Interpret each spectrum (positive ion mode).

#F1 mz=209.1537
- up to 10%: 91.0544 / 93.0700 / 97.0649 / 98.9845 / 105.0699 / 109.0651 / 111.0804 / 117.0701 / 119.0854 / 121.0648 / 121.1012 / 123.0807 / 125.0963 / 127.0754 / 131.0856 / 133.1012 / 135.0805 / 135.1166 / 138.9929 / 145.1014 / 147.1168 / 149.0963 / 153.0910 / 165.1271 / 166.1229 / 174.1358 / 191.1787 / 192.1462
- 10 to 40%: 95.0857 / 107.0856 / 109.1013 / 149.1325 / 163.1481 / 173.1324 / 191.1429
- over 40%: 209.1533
Ion formula C13H21O2+; adduct and structure open. Retention time: 24.6 min.
Annotated peaks: 91.0544 C7H7+ | 93.0700 C7H9+ | 95.0857 C7H11+ | 97.0649 C6H9O+ | 105.0699 C8H9+ | 107.0856 C8H11+ | 109.0651 C7H9O+ | 109.1013 C8H13+ | 111.0804 C7H11O+ (C6H10O lost) | 119.0854 C9H11+ (C4H10O2 lost) | 121.0648 C8H9O+ (C5H12O lost) | 121.1012 C9H13+ (C4H8O2 lost) | 123.0807 C8H11O+ (C5H10O lost) | 125.0963 C8H13O+ (C5H8O lost) | 127.0754 C7H11O2+ (C6H10 lost) | 131.0856 C10H11+ (C3H10O2 lost) | 133.1012 C10H13+ (C3H8O2 lost) | 135.0805 C9H11O+ (C4H10O lost) | 135.1166 C10H15+ (C3H6O2 lost) | 145.1014 C11H13+ (C2H8O2 lost) | 147.1168 C11H15+ (C2H6O2 lost) | 149.0963 C10H13O+ (C3H8O lost) | 149.1325 C11H17+ (C2H4O2 lost) | 153.0910 C9H13O2+ (C4H8 lost) | 163.1481 C12H19+ (CH2O2 lost) | 165.1271 C11H17O+ (C2H4O lost) | 173.1324 C13H17+ (2 H2O lost) | 191.1429 C13H19O+ (H2O lost) | 209.1533 C13H21O2+ (precursor)

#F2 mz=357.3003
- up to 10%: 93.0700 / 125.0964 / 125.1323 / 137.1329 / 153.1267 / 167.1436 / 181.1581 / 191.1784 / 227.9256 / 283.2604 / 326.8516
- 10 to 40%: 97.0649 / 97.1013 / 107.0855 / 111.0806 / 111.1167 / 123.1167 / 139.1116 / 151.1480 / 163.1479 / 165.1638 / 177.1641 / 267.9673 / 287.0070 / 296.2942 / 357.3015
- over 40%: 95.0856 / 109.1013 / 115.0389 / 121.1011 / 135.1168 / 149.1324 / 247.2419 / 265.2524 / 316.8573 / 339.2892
Likely formula C21H40O4 ([M+H]+, ion C21H41O4+). Likely class: Glycerolipids. Retention time: 23.3 min.
Annotated peaks: 93.0700 C7H9+ | 95.0856 C7H11+ | 97.0649 C6H9O+ | 97.1013 C7H13+ | 107.0855 C8H11+ | 109.1013 C8H13+ | 111.0806 C7H11O+ | 111.1167 C8H15+ | 115.0389 C5H7O3+ | 121.1011 C9H13+ | 123.1167 C9H15+ | 125.0964 C8H13O+ | 125.1323 C9H17+ | 135.1168 C10H15+ | 137.1329 C10H17+ | 139.1116 C9H15O+ | 149.1324 C11H17+ | 151.1480 C11H19+ | 153.1267 C10H17O+ | 163.1479 C12H19+ | 165.1638 C12H21+ | 167.1436 C11H19O+ | 177.1641 C13H21+ | 181.1581 C12H21O+ | 247.2419 C18H31+ | 265.2524 C18H33O+ (C3H8O3 lost) | 339.2892 C21H39O3+ (H2O lost) | 357.3015 C21H41O4+ (precursor)

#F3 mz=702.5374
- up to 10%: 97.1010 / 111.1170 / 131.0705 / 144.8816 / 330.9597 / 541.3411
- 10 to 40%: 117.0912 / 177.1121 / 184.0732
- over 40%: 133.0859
Likely formula C35H72O12 ([M+NH4]+, ion C35H76NO12+). Likely class: Organooxygen compounds. Retention time: 18.2 min.
Chance of each structure for C35H72O12 [M+NH4]+: CCCCCCCCCCCCCOCCOCCOCCOCCOCCOCCOCCOCCOCCOCCOCCO 13% | CC(C)CCCCCCCCCCOCCOCCOCCOCCOCCOCCOCCOCCOCCOCCOCCO 11% | not listed 76%
Annotated peaks: 97.1010 C7H13+ | 117.0912 C6H13O2+ | 131.0705 C6H11O3+ | 133.0859 C6H13O3+ | 177.1121 C8H17O4+ | 184.0732 C9H12O4+•

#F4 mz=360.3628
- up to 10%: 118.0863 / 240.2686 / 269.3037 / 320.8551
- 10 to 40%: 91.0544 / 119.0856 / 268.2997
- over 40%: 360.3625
Cetalkonium, CCCCCCCCCCCCCCCC[N+](C)(C)Cc1ccccc1 or a close isomer (C25H46N, [M]+). Likely class: Benzene and substituted derivatives. Retention time: 25.0 min.
Chance of each structure for C25H46N [M]+: Cetalkonium, CCCCCCCCCCCCCCCC[N+](C)(C)Cc1ccccc1 48% | not listed 52%
Annotated peaks: 91.0544 C7H7+ | 119.0856 C9H11+ | 240.2686 C16H34N+ | 268.2997 C18H38N+ (C7H8 lost) | 360.3625 C25H46N+ (precursor)

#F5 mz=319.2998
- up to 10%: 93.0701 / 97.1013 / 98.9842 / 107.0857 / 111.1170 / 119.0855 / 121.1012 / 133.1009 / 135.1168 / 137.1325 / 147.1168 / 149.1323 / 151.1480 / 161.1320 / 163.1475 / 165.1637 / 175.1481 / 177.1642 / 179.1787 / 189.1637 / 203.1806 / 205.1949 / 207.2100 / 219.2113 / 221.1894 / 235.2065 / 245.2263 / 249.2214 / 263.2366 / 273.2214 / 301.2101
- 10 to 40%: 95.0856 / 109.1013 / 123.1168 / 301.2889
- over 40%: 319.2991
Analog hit: FA 18:2 | [M+H-H2O]+ | delta +56.0626 | +C4H8. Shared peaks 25, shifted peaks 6. Ion formula C22H39O+. Likely change: C4H8 more (longer chain). The scaffold is a hypothesis. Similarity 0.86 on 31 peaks. Retention time: 29.3 min.
Annotated peaks: 93.0701 C7H9+ | 95.0856 C7H11+ | 97.1013 C7H13+ | 107.0857 C8H11+ | 109.1013 C8H13+ | 111.1170 C8H15+ | 119.0855 C9H11+ | 121.1012 C9H13+ | 123.1168 C9H15+ | 133.1009 C10H13+ | 135.1168 C10H15+ | 137.1325 C10H17+ | 147.1168 C11H15+ | 149.1323 C11H17+ | 151.1480 C11H19+ | 161.1320 C12H17+ | 163.1475 C12H19+ | 165.1637 C12H21+ | 175.1481 C13H19+ | 177.1642 C13H21+ | 179.1787 C13H23+ | 189.1637 C14H21+ | 205.1949 C15H25+ | 207.2100 C15H27+ | 219.2113 C16H27+ | 235.2065 C16H27O+ (C6H12 lost) | 245.2263 C18H29+ (C4H10O lost) | 263.2366 C18H31O+ (C4H8 lost) | 301.2889 C22H37+ (H2O lost) | 319.2991 C22H39O+ (precursor)

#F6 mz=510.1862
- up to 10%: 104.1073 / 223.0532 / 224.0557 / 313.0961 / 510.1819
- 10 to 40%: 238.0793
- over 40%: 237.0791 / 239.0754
Formula C25H22F3N7O2 ([M+H]+), rings plus double bonds: 17. No structure assigned. Retention time: 34.8 min.
Annotated peaks: 104.1073 C5H14NO+ | 237.0791 C10H10FN4O2+ | 239.0754 C7H10F3N4O2+ | 510.1819 C25H23F3N7O2+ (precursor)

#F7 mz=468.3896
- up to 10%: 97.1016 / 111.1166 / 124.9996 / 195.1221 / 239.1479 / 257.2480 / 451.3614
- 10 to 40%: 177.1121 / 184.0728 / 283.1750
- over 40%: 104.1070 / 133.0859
Ion formula C24H54NO7+; adduct and structure open. Likely class: Organooxygen compounds. Retention time: 17.4 min.
Annotated peaks: 195.1221 C8H19O5+ | 257.2480 C16H33O2+ | 283.1750 C12H27O7+ | 451.3614 C24H51O7+ (NH3 lost)

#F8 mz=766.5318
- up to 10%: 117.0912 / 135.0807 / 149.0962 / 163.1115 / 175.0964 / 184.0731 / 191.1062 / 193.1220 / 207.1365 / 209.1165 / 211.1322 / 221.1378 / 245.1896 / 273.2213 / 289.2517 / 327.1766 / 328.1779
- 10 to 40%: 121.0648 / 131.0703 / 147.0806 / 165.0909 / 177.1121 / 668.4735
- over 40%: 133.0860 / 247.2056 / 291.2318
Ion formula C39H76NO13+; adduct and structure open. Likely class: Phenol ethers. Retention time: 13.9 min.
Annotated peaks: 121.0648 C8H9O+ | 131.0703 C6H11O3+ | 133.0860 C6H13O3+ | 147.0806 C10H11O+ | 149.0962 C10H13O+ | 163.1115 C11H15O+ | 165.0909 C10H13O2+ | 175.0964 C8H15O4+ | 177.1121 C8H17O4+ | 191.1062 C12H15O2+ | 209.1165 C12H17O3+ | 247.2056 C17H27O+ | 273.2213 C19H29O+ | 289.2517 C20H33O+ | 291.2318 C19H31O2+ | 668.4735 C37H66NO9+ (C2H10O4 lost)

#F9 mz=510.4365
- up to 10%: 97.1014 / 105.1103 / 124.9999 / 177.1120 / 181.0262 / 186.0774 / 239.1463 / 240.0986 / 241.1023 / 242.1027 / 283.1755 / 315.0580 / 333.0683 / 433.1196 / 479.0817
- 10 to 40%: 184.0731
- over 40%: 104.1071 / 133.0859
Ion formula C27H60NO7+; adduct and structure open. Retention time: 24.3 min.
Annotated peaks: 283.1755 C12H27O7+

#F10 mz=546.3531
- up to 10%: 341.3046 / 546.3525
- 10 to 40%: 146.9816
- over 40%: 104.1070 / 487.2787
Lipid LPC 18:0 (C26H54NO7P, [M+Na]+), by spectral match. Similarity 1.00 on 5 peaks. Retention time: 22.3 min.
Annotated peaks: 104.1070 C5H14NO+ | 146.9816 C2H5NaO4P+ | 341.3046 C21H41O3+ | 487.2787 C23H45NaO7P+ (C3H9N lost) | 546.3525 C26H54NNaO7P+ (precursor)

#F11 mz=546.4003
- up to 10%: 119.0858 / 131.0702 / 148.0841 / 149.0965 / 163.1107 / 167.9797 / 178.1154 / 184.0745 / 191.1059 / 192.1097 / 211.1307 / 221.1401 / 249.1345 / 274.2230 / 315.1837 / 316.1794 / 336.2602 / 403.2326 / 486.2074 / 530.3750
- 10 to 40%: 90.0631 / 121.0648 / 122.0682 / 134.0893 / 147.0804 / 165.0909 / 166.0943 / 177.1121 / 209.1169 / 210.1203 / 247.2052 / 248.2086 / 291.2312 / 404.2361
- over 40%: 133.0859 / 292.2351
Likely formula C29H52O8 ([M+NH4]+, ion C29H56NO8+). Retention time: 15.2 min.
Chance of each structure for C29H52O8 [M+NH4]+: CCCCCCCCCc1ccc(OCCOCCOCCOCCOCCOCCOCCO)cc1 35% | CCCCCCC(C)(C)c1ccc(OCCOCCOCCOCCOCCOCCOCCO)cc1 15% | not listed 50%
Annotated peaks: 121.0648 C8H9O+ | 147.0804 C10H11O+ | 149.0965 C10H13O+ | 165.0909 C10H13O2+ | 209.1169 C12H17O3+ | 247.2052 C17H27O+ | 291.2312 C19H31O2+ | 403.2326 C20H35O8+

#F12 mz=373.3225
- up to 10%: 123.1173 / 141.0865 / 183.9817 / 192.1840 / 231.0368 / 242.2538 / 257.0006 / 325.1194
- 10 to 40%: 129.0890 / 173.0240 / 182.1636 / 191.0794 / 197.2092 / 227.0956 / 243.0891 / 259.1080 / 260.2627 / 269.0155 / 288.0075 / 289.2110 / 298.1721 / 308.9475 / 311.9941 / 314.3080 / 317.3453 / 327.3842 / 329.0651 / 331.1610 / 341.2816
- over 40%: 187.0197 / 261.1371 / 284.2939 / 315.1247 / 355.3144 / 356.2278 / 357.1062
No confident match or formula. Retention time: 30.9 min.

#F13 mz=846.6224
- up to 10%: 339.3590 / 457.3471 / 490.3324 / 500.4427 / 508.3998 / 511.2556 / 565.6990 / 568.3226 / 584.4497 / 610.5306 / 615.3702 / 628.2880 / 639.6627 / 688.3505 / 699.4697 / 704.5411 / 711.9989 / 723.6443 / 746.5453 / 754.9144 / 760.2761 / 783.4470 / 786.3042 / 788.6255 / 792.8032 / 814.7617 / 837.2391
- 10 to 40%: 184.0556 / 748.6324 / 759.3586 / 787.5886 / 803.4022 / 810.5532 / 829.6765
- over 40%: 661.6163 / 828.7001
phosphatidylserine; PS 40:1; C46H88NO10P; [M+H]+. Retention time: 28.1 min.
Annotated peaks: 508.3998 C30H54NO5+ | 610.5306 C37H73NO3P+ | 639.6627 C42H87O3+

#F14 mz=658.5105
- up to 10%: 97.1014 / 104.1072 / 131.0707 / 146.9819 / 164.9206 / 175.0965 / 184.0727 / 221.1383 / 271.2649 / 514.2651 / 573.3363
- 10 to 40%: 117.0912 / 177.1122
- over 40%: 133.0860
Likely formula C33H68O11 ([M+NH4]+, ion C33H72NO11+). Likely class: Organooxygen compounds. Retention time: 18.4 min.
Chance of each structure for C33H68O11 [M+NH4]+: CC(C)CCCCCCCCCCOCCOCCOCCOCCOCCOCCOCCOCCOCCOCCO 24% | C13-Alcohol-10-ethoxylate, CCCCCCCCCCCCCOCCOCCOCCOCCOCCOCCOCCOCCOCCOCCO 20% | not listed 56%
Annotated peaks: 97.1014 C7H13+ | 117.0912 C6H13O2+ | 133.0860 C6H13O3+ | 177.1122 C8H17O4+

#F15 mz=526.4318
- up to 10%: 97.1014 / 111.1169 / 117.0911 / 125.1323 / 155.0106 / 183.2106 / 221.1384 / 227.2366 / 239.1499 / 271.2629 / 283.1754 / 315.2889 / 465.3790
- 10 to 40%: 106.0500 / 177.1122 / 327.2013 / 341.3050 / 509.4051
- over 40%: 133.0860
Likely formula C27H56O8 ([M+NH4]+, ion C27H60NO8+). Likely class: Organooxygen compounds. Retention time: 19.4 min.
Chance of each structure for C27H56O8 [M+NH4]+: CCCCCCCCCCCCCOCCOCCOCCOCCOCCOCCOCCO 23% | CC(C)CCCCCCCCCCOCCOCCOCCOCCOCCOCCOCCO 15% | not listed 62%
Annotated peaks: 117.0911 C6H13O2+ | 227.2366 C15H31O+ | 271.2629 C17H35O2+ | 283.1754 C12H27O7+ | 327.2013 C14H31O8+ | 509.4051 C27H57O8+ (NH3 lost)

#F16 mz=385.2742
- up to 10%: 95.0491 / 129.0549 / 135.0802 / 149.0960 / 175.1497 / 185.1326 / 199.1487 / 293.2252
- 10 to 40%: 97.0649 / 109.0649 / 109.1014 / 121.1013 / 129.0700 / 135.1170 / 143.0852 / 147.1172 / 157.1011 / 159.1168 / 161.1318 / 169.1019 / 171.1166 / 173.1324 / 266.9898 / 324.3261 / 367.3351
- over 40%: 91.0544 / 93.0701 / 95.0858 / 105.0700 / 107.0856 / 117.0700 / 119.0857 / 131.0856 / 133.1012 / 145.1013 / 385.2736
Ion formula C25H37O3+; adduct and structure open. Retention time: 37.0 min.
Annotated peaks: 91.0544 C7H7+ | 93.0701 C7H9+ | 95.0491 C6H7O+ | 95.0858 C7H11+ | 97.0649 C6H9O+ | 105.0700 C8H9+ | 107.0856 C8H11+ | 109.0649 C7H9O+ | 109.1014 C8H13+ | 117.0700 C9H9+ | 119.0857 C9H11+ | 121.1013 C9H13+ | 129.0549 C6H9O3+ | 129.0700 C10H9+ | 131.0856 C10H11+ | 133.1012 C10H13+ | 135.0802 C9H11O+ | 135.1170 C10H15+ | 143.0852 C11H11+ | 145.1013 C11H13+ | 147.1172 C11H15+ | 149.0960 C10H13O+ | 157.1011 C12H13+ | 159.1168 C12H15+ | 161.1318 C12H17+ | 169.1019 C13H13+ | 171.1166 C13H15+ | 173.1324 C13H17+ | 185.1326 C14H17+ | 199.1487 C15H19+ | 385.2736 C25H37O3+ (precursor)

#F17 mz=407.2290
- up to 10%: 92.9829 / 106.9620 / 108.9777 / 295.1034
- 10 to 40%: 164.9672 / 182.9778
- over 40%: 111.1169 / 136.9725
Likely formula C20H38O4S2 ([M+H]+, ion C20H39O4S2+). Retention time: 28.5 min.
Chance of each structure for C20H38O4S2 [M+H]+: CCCCC(CC)COC(=O)CSSCC(=O)OCC(CC)CCCC 14% | CC(C)CCCCCOC(=O)CSSCC(=O)OCCCCCC(C)C 12% | octyl 2-[(2-octoxy-2-oxoethyl)disulfanyl]acetate, CCCCCCCCOC(=O)CSSCC(=O)OCCCCCCCC 6% | not listed 68%
Annotated peaks: 106.9620 C2H3OS2+ | 108.9777 C2H5OS2+ | 111.1169 C8H15+ | 136.9725 C3H5O2S2+ | 164.9672 C4H5O3S2+ | 182.9778 C4H7O4S2+ | 295.1034 C12H23O4S2+

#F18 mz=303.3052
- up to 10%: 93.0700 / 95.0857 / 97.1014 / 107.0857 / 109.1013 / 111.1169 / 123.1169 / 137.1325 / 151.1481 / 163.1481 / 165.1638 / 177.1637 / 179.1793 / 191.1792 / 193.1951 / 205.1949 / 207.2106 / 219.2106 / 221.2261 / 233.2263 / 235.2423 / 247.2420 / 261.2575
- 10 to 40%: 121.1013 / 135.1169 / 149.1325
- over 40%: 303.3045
Ion formula C22H39+; adduct and structure open. Retention time: 34.5 min.
Chance of each structure for C22H38 [M+H]+: CCC=CCC=CCC=CCC=CCCCCCCCCC (in silico) 11% | not listed 89%
Annotated peaks: 93.0700 C7H9+ | 95.0857 C7H11+ | 97.1014 C7H13+ | 107.0857 C8H11+ | 109.1013 C8H13+ | 111.1169 C8H15+ | 121.1013 C9H13+ | 123.1169 C9H15+ | 135.1169 C10H15+ | 137.1325 C10H17+ | 149.1325 C11H17+ | 151.1481 C11H19+ | 163.1481 C12H19+ | 165.1638 C12H21+ | 177.1637 C13H21+ | 179.1793 C13H23+ | 191.1792 C14H23+ | 193.1951 C14H25+ | 205.1949 C15H25+ (C7H14 lost) | 207.2106 C15H27+ (C7H12 lost) | 219.2106 C16H27+ (C6H12 lost) | 221.2261 C16H29+ (C6H10 lost) | 233.2263 C17H29+ (C5H10 lost) | 247.2420 C18H31+ (C4H8 lost) | 261.2575 C19H33+ (C3H6 lost) | 303.3045 C22H39+ (precursor)

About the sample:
Organism or sample type: Homo sapiens
Instrument: LTQ Orbitrap Velos
Study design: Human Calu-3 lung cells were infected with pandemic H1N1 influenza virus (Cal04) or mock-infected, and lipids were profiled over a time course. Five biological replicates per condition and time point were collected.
Material: cultured lung cells, lipid extract
Strain: Calu-3
Extract: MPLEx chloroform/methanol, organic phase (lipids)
Time: 7 h
Method: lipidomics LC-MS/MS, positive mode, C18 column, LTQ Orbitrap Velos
Treatment: mock infection
Study: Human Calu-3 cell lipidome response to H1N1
